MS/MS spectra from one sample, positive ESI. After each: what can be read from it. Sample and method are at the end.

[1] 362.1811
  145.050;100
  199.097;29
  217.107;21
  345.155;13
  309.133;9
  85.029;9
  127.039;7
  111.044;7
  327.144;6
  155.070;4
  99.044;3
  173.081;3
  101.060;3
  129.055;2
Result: Ion C16H28NO8+, likely [M+NH4]+ of C16H24O8; structure open. RT = 6.4 min.
Peaks:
85.029 C4H5O2+
111.044 C6H7O2+
127.039 C6H7O3+
145.050 C6H9O4+
199.097 C10H15O4+
217.107 C10H17O5+
309.133 C16H21O6+
327.144 C16H23O7+
345.155 C16H25O8+

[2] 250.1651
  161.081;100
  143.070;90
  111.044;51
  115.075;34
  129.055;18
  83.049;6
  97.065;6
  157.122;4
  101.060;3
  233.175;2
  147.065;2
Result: Ion C11H24NO5+, likely [M+NH4]+ of C11H20O5; structure open. RT = 6.4 min.
Peaks:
83.049 C5H7O+
97.065 C6H9O+
111.044 C6H7O2+
115.075 C6H11O2+
157.122 C9H17O2+
161.081 C7H13O4+
Candidates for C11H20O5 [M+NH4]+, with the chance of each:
7-(4-hydroxybutoxy)-7-oxoheptanoic acid, O=C(O)CCCCCC(=O)OCCCCO (11%)
6-O-(4-hydroxybutyl) 1-O-methyl hexanedioate, COC(=O)CCCCC(=O)OCCCCO (8%)
other (81%)

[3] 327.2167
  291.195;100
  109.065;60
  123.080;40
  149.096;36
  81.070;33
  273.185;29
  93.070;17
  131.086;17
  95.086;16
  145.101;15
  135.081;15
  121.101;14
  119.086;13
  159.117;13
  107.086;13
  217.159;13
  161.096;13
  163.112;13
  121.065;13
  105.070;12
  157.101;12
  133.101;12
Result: Ion C18H31O5+, likely [M+H]+ of C18H30O5; structure open. RT = 6.4 min.
Peaks:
81.070 C6H9+
93.070 C7H9+
95.086 C7H11+
105.070 C8H9+
107.086 C8H11+
109.065 C7H9O+
119.086 C9H11+
121.065 C8H9O+
121.101 C9H13+
123.080 C8H11O+
131.086 C10H11+
133.101 C10H13+
135.081 C9H11O+
145.101 C11H13+
149.096 C10H13O+
157.101 C12H13+
159.117 C12H15+
161.096 C11H13O+
163.112 C11H15O+
217.159 C15H21O+
273.185 C18H25O2+
291.195 C18H27O3+

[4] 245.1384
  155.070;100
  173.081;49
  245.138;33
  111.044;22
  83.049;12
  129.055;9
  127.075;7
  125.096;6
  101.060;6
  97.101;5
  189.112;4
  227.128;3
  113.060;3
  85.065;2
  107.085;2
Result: The ion is C12H21O5+. RT = 6.5 min.
Peaks:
83.049 C5H7O+
97.101 C7H13+
101.060 C5H9O2+
111.044 C6H7O2+
125.096 C8H13O+
127.075 C7H11O2+
155.070 C8H11O3+
173.081 C8H13O4+
245.138 C12H21O5+ (precursor)

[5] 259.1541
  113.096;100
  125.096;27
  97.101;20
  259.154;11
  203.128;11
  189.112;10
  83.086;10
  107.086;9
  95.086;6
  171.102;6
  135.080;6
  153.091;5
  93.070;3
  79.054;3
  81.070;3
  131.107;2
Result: The ion is C13H23O5+. RT = 6.6 min.
Peaks:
83.086 C6H11+
95.086 C7H11+
97.101 C7H13+
107.086 C8H11+
113.096 C7H13O+
125.096 C8H13O+
135.080 C9H11O+
153.091 C9H13O2+
171.102 C9H15O3+
189.112 C9H17O4+
203.128 C10H19O4+
259.154 C13H23O5+ (precursor)

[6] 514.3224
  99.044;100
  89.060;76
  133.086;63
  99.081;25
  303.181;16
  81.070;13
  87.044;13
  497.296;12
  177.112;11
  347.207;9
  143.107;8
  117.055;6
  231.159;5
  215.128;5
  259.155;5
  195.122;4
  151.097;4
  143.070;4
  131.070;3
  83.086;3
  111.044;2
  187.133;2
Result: Ion C23H48NO11+, likely [M+NH4]+ of C23H44O11; structure open. RT = 6.6 min.
Peaks:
81.070 C6H9+
87.044 C4H7O2+
89.060 C4H9O2+
99.044 C5H7O2+
99.081 C6H11O+
117.055 C5H9O3+
133.086 C6H13O3+
143.107 C8H15O2+
151.097 C6H15O4+
177.112 C8H17O4+
195.122 C8H19O5+
215.128 C11H19O4+
231.159 C12H23O4+
259.155 C13H23O5+
497.296 C23H45O11+

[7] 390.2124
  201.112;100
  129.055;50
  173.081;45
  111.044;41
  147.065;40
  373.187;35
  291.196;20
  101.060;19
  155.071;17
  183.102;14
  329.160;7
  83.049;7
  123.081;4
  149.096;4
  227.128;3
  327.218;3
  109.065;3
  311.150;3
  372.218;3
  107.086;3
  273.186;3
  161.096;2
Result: Ion C18H32NO8+, likely [M+NH4]+ of C18H28O8; structure open. RT = 6.6 min.
Peaks:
83.049 C5H7O+
101.060 C5H9O2+
111.044 C6H7O2+
155.071 C8H11O3+
173.081 C8H13O4+
183.102 C10H15O3+
201.112 C10H17O4+
329.160 C16H25O7+
373.187 C18H29O8+

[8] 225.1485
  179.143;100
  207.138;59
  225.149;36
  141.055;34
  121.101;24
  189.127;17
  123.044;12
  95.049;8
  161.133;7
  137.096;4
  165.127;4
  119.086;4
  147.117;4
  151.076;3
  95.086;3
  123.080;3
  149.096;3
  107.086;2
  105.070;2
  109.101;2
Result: Ion C13H21O3+, likely [M+H]+ of C13H20O3; structure open. RT = 6.8 min.
Peaks:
95.049 C6H7O+
121.101 C9H13+
123.044 C7H7O2+
141.055 C7H9O3+
161.133 C12H17+
179.143 C12H19O+
189.127 C13H17O+
207.138 C13H19O2+
225.149 C13H21O3+ (precursor)

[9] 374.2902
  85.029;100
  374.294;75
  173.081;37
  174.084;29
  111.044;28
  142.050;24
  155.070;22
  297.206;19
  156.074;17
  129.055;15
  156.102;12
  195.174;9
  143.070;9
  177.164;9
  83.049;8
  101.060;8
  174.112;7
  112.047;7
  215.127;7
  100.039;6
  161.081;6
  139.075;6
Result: [M+H]+ of CAR 13:0;O, C20H39NO5 (rule-based lipid annotation). RT = 6.8 min.
Peaks:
83.049 C5H7O+
85.029 C4H5O2+
100.039 C4H6NO2+
101.060 C5H9O2+
111.044 C6H7O2+
139.075 C8H11O2+
142.050 C6H8NO3+
143.070 C7H11O3+
155.070 C8H11O3+
156.102 C8H14NO2+
161.081 C7H13O4+
173.081 C8H13O4+
174.112 C8H16NO3+
177.164 C13H21+
195.174 C13H23O+
215.127 C11H19O4+
297.206 C17H29O4+
374.294 C20H40NO5+ (precursor)

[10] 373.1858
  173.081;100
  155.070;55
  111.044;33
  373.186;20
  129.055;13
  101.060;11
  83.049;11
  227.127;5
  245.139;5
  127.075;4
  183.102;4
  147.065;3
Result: The ion is C18H29O8+. RT = 6.8 min.
Peaks:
83.049 C5H7O+
101.060 C5H9O2+
111.044 C6H7O2+
127.075 C7H11O2+
155.070 C8H11O3+
173.081 C8H13O4+
227.127 C12H19O4+
245.139 C12H21O5+
373.186 C18H29O8+ (precursor)

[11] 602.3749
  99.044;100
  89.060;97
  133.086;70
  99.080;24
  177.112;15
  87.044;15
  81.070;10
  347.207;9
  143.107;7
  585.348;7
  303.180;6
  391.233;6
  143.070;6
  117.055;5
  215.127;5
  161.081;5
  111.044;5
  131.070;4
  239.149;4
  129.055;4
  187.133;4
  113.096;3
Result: Ion C27H56NO13+, likely [M+NH4]+ of C27H52O13; structure open. RT = 6.8 min.
Peaks:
81.070 C6H9+
87.044 C4H7O2+
89.060 C4H9O2+
99.044 C5H7O2+
99.080 C6H11O+
111.044 C6H7O2+
117.055 C5H9O3+
131.070 C6H11O3+
133.086 C6H13O3+
143.070 C7H11O3+
143.107 C8H15O2+
161.081 C7H13O4+
177.112 C8H17O4+
215.127 C11H19O4+
303.180 C15H27O6+
585.348 C27H53O13+

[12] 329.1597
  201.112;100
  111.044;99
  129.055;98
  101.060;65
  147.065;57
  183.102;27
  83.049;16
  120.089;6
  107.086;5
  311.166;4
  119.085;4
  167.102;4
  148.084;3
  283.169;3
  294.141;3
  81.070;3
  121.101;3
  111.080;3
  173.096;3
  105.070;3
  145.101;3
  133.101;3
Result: The ion is C16H25O7+. RT = 6.8 min.
Peaks:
83.049 C5H7O+
101.060 C5H9O2+
107.086 C8H11+
111.044 C6H7O2+
183.102 C10H15O3+
201.112 C10H17O4+
Candidates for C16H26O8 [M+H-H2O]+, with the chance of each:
6-[4-(5-carboxypentanoyloxy)butoxy]-6-oxohexanoic acid, O=C(O)CCCCC(=O)OCCCCOC(=O)CCCCC(=O)O (16%)
6-[3-(5-carboxypentanoyloxy)butoxy]-6-oxohexanoic acid, CC(CCOC(=O)CCCCC(=O)O)OC(=O)CCCCC(=O)O (12%)
CC(COC(=O)CCCCC(=O)O)COC(=O)CCCCC(=O)O (12%)
other (60%)

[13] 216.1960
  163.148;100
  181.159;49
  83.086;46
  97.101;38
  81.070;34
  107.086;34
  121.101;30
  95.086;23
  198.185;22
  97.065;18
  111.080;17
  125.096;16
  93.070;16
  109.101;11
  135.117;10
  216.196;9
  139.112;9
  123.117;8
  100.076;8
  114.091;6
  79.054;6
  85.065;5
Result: The ion is C12H26NO2+. RT = 6.8 min.
Peaks:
79.054 C6H7+
81.070 C6H9+
83.086 C6H11+
85.065 C5H9O+
93.070 C7H9+
95.086 C7H11+
97.065 C6H9O+
97.101 C7H13+
100.076 C5H10NO+
107.086 C8H11+
109.101 C8H13+
111.080 C7H11O+
114.091 C6H12NO+
121.101 C9H13+
123.117 C9H15+
135.117 C10H15+
139.112 C9H15O+
163.148 C12H19+
181.159 C12H21O+
198.185 C12H24NO+
216.196 C12H26NO2+ (precursor)

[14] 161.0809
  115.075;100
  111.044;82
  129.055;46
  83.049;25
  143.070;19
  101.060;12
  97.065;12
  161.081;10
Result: The ion is C7H13O4+. May be an in-source fragment. RT = 6.9 min.
Peaks:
83.049 C5H7O+
97.065 C6H9O+
101.060 C5H9O2+
111.044 C6H7O2+
115.075 C6H11O2+
143.070 C7H11O3+
161.081 C7H13O4+ (precursor)

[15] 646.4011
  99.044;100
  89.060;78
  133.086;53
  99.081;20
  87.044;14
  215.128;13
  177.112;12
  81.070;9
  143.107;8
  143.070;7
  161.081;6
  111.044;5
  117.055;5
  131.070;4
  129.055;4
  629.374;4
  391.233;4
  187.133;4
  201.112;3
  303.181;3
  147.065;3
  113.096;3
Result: Ion C29H60NO14+, likely [M+NH4]+ of C29H56O14; structure open. Likely class: Carboxylic acids and derivatives. RT = 6.9 min.
Peaks:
81.070 C6H9+
87.044 C4H7O2+
89.060 C4H9O2+
99.044 C5H7O2+
99.081 C6H11O+
111.044 C6H7O2+
117.055 C5H9O3+
131.070 C6H11O3+
133.086 C6H13O3+
143.070 C7H11O3+
143.107 C8H15O2+
161.081 C7H13O4+
177.112 C8H17O4+
215.128 C11H19O4+
629.374 C29H57O14+
Candidates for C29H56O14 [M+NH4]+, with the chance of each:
C#CCOCCOCCOCCOCCOCCOCCOCCOCCOCCOCCOCCOCCOCCO (21%)
other (79%)

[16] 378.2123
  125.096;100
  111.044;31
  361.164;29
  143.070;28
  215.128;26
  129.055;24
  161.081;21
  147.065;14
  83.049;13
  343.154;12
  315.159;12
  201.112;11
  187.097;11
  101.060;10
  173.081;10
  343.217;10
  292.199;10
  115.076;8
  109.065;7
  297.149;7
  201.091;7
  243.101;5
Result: Ion C17H32NO8+, likely [M+NH4]+ of C17H28O8; structure open. Likely class: Carboxylic acids and derivatives. RT = 6.9 min.
Peaks:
83.049 C5H7O+
101.060 C5H9O2+
109.065 C7H9O+
111.044 C6H7O2+
115.076 C6H11O2+
125.096 C8H13O+
143.070 C7H11O3+
161.081 C7H13O4+
173.081 C8H13O4+
187.097 C9H15O4+
201.091 C13H13O2+
201.112 C10H17O4+
215.128 C11H19O4+

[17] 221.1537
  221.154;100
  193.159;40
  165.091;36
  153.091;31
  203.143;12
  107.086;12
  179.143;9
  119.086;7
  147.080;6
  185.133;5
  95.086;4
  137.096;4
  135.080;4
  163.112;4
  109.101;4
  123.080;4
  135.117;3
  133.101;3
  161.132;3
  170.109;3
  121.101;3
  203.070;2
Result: The ion is C14H21O2+. RT = 7.0 min.
Peaks:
95.086 C7H11+
107.086 C8H11+
109.101 C8H13+
119.086 C9H11+
121.101 C9H13+
123.080 C8H11O+
133.101 C10H13+
135.080 C9H11O+
135.117 C10H15+
137.096 C9H13O+
153.091 C9H13O2+
161.132 C12H17+
163.112 C11H15O+
165.091 C10H13O2+
179.143 C12H19O+
185.133 C14H17+
193.159 C13H21O+
203.143 C14H19O+
221.154 C14H21O2+ (precursor)

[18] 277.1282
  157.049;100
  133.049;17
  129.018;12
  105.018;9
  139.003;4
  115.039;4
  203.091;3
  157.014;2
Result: [M+H]+, C12H20O7, CCOC(=O)CC(O)(CC(=O)OCC)C(=O)OCC, Triethyl citrate [level 2]. Belongs to Carboxylic acids and derivatives. RT = 7.0 min.
Peaks:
105.018 C3H5O4+
115.039 C5H7O3+
129.018 C5H5O4+
133.049 C5H9O4+
157.049 C7H9O4+
203.091 C9H15O5+

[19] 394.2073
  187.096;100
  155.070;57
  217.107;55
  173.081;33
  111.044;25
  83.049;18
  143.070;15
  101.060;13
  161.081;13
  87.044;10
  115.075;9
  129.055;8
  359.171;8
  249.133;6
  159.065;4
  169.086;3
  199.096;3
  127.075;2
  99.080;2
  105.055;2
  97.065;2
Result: Ion C17H32NO9+, likely [M+NH4]+ of C17H28O9; structure open. Likely class: Carboxylic acids and derivatives. RT = 7.0 min.
Peaks:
83.049 C5H7O+
87.044 C4H7O2+
101.060 C5H9O2+
111.044 C6H7O2+
115.075 C6H11O2+
143.070 C7H11O3+
155.070 C8H11O3+
159.065 C7H11O4+
161.081 C7H13O4+
173.081 C8H13O4+
187.096 C9H15O4+
217.107 C10H17O5+
249.133 C11H21O6+
359.171 C17H27O8+
Candidates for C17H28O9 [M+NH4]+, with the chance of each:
COC(=O)CCCCC(=O)OCCOCCOC(=O)CCCCC(=O)O (in silico) (14%)
other (86%)

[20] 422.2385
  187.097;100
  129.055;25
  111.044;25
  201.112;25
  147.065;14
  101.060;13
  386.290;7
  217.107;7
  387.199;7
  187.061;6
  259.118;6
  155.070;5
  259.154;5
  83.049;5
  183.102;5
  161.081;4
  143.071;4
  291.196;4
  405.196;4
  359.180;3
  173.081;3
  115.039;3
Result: Ion C19H36NO9+, likely [M+NH4]+ of C19H32O9; structure open. RT = 7.0 min.
Peaks:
83.049 C5H7O+
101.060 C5H9O2+
111.044 C6H7O2+
155.070 C8H11O3+
183.102 C10H15O3+
187.097 C9H15O4+
201.112 C10H17O4+
217.107 C10H17O5+
259.118 C12H19O6+
259.154 C13H23O5+

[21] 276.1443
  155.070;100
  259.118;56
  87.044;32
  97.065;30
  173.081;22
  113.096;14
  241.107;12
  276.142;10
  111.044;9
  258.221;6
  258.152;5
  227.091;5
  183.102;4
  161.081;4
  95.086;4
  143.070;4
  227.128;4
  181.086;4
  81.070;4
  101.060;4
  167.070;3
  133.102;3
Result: Ion C12H22NO6+, likely [M+NH4]+ of C12H18O6; structure open. RT = 7.0 min.
Peaks:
87.044 C4H7O2+
95.086 C7H11+
97.065 C6H9O+
111.044 C6H7O2+
113.096 C7H13O+
155.070 C8H11O3+
161.081 C7H13O4+
173.081 C8H13O4+
183.102 C10H15O3+
227.091 C11H15O5+
241.107 C12H17O5+
259.118 C12H19O6+
276.142 C12H22NO6+ (precursor)
Candidates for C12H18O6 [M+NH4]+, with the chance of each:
4,8,12-trimethyl-1,5,9-trioxacyclododecane-2,6,10-trione, CC1CC(=O)OC(C)CC(=O)OC(C)CC(=O)O1 (48%)
3,8,12-trimethyl-1,5,9-trioxacyclododecane-2,6,10-trione, CC1CC(=O)OCC(C)C(=O)OC(C)CC(=O)O1 (6%)
3-(3-but-3-enoyloxybutanoyloxy)butanoic acid, C=CCC(=O)OC(C)CC(=O)OC(C)CC(=O)O (3%)
other (43%)

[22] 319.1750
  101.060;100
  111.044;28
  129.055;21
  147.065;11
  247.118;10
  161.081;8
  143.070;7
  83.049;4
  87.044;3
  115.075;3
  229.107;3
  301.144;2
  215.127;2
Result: Ion C15H27O7+, likely [M+H]+ of C15H26O7; structure open. RT = 7.1 min.
Peaks:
83.049 C5H7O+
101.060 C5H9O2+
111.044 C6H7O2+
143.070 C7H11O3+
161.081 C7H13O4+
247.118 C11H19O6+
Candidates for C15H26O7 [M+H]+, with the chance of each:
5-[6-(4-hydroxybutoxy)-6-oxohexanoyl]oxypentanoic acid, O=C(O)CCCCOC(=O)CCCCC(=O)OCCCCO (14%)
other (86%)

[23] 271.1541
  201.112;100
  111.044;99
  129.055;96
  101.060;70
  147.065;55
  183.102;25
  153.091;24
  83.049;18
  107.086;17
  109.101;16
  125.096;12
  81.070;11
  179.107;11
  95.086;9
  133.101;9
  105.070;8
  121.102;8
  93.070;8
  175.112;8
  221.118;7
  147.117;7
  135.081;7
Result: The ion is C14H23O5+. RT = 7.2 min.
Peaks:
81.070 C6H9+
83.049 C5H7O+
93.070 C7H9+
95.086 C7H11+
101.060 C5H9O2+
105.070 C8H9+
107.086 C8H11+
109.101 C8H13+
111.044 C6H7O2+
121.102 C9H13+
125.096 C8H13O+
133.101 C10H13+
135.081 C9H11O+
147.117 C11H15+
153.091 C9H13O2+
175.112 C12H15O+
179.107 C11H15O2+
183.102 C10H15O3+
201.112 C10H17O4+
221.118 C13H17O3+

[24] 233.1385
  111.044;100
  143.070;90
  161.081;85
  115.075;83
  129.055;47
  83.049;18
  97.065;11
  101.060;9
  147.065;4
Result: Ion C11H21O5+, likely [M+H]+ of C11H20O5; structure open. RT = 7.3 min.
Peaks:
83.049 C5H7O+
97.065 C6H9O+
101.060 C5H9O2+
111.044 C6H7O2+
115.075 C6H11O2+
143.070 C7H11O3+
161.081 C7H13O4+
Candidates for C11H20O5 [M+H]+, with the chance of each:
6-O-(4-hydroxybutyl) 1-O-methyl hexanedioate, COC(=O)CCCCC(=O)OCCCCO (15%)
7-(4-hydroxybutoxy)-7-oxoheptanoic acid, O=C(O)CCCCCC(=O)OCCCCO (15%)
neopentyl glycol adipate, CC(C)(CO)COC(=O)CCCCC(=O)O (3%)
other (67%)

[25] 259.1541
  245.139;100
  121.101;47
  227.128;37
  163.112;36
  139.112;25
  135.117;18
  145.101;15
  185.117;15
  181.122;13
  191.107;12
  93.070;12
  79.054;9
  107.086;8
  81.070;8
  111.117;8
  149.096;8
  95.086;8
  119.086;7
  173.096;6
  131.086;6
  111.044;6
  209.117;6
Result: Ion C13H23O5+, likely [M+H]+ of C13H22O5; structure open. RT = 7.3 min.
Peaks:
79.054 C6H7+
81.070 C6H9+
93.070 C7H9+
95.086 C7H11+
107.086 C8H11+
111.044 C6H7O2+
111.117 C8H15+
119.086 C9H11+
121.101 C9H13+
131.086 C10H11+
135.117 C10H15+
139.112 C9H15O+
145.101 C11H13+
149.096 C10H13O+
163.112 C11H15O+
173.096 C12H13O+
181.122 C11H17O2+
185.117 C10H17O3+
191.107 C12H15O2+
209.117 C12H17O3+
227.128 C12H19O4+
245.139 C12H21O5+

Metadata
Source given for the study: environmental samples
MS platform: Q Exactive
Preparation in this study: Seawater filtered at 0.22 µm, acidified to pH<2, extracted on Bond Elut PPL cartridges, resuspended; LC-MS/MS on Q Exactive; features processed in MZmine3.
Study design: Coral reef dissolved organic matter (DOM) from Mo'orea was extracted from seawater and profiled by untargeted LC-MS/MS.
Material: seawater DOM (PPL extract)
Method: Q Exactive LC-MS/MS, PPL extract
Setting: coral reef, Mo'orea
Study: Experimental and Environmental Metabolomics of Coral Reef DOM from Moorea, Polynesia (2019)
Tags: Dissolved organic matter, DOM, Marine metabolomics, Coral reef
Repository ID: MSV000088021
